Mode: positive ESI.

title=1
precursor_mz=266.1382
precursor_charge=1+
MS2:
(67.0603 0.05) | (77.0405 0.19) | (79.0560 0.06) | (91.0538 0.14) <C7H7+ (loss of C7H13NO4)> | (93.0431 0.06) | (103.0537 0.15) <C8H7+ (loss of C6H13NO4)> |
(105.0707 0.56) <C8H9+ (loss of C6H11NO4)> | (134.0957 0.22) <C9H12N+ (loss of C5H8O4)> | (135.0700 0.17) | (150.1289 0.10) <C10H16N+ (loss of C4H4O4)> | (162.0760 1.00) <C6H12NO4+ (loss of C8H8)> | (216.1116 0.13) |
(220.1111 0.13) <C13H16O3+•> | (248.1227 0.37)
Call: Composition C14H20NO4+; not identified further. Another ion of the same compound would help confirm this. Retention 2.6 min.

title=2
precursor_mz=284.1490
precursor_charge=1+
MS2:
(77.0399 0.09) | (79.0561 0.11) | (103.0543 0.11) <C8H7+ (loss of C6H15NO5)> | (105.0706 0.79) <C8H9+ (loss of C6H13NO5)> | (134.0980 0.26) | (248.1275 0.16) <C14H18NO3+ (loss of 2 H2O)> |
(266.1382 1.00) <C14H20NO4+ (loss of H2O)> | (284.1490 0.04) <C14H22NO5+ precursor>
Call: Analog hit: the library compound | OCC(O)C(O)C(O)C(CO)NCCc1ccccc1 | [M+H]+ | delta -2.0157 | -H2. So [M+H]+ of C14H21NO5. Most simply two fewer hydrogens (one more ring or double bond), position undetermined. The scaffold is a hypothesis. Retention 2.6 min.

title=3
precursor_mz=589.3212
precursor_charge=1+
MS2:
(86.0970 0.25) <C5H12N+> | (182.0815 0.13) <C9H12NO3+> | (295.1644 1.00) <C15H23N2O4+>
Call: Composition C30H45N4O8+; not identified further. Class: Carboxylic acids and derivatives. Retention 2.7 min.

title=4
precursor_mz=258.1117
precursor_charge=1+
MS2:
(167.0721 0.05) | (183.0698 0.07) | (184.0754 0.38) <C12H10NO+ (loss of C3H6O2)> | (212.0718 0.76) <C13H10NO2+ (loss of C2H6O)> | (213.0787 1.00) <C13H11NO2+•> | (258.1116 0.32) <C15H16NO3+ precursor>
Call: Best formula C15H15NO3 as [M+H]+; not identified further. Retention 2.7 min.

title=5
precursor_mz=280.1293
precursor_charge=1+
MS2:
(91.0534 0.04) <C7H7+ (loss of C6H11N3O4)> | (103.0546 0.14) <C8H7+ (loss of C5H11N3O4)> | (120.0811 1.00) <C8H10N+ (loss of C5H8N2O4)> | (149.0208 0.14) | (150.0248 0.15) | (156.0861 0.04) |
(166.0735 0.06) | (177.1009 0.30) | (216.1064 0.04)
Call: Likely formula C13H17N3O4 ([M+H]+, ion C13H18N3O4+). Retention 2.7 min.
Structure candidates for C13H17N3O4 [M+H]+, most likely first: 26% Gly-Phe-Gly, NCC(=O)NC(Cc1ccccc1)C(=O)NCC(=O)O; 74% not listed

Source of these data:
Source given for the study: vinegar
Acquired on: Agilent 5977B,  TripleTOF5600
Material: commercial vinegar
Title: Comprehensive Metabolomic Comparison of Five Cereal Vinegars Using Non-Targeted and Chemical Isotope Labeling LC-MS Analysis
Keywords: GC-MS, LC-MS
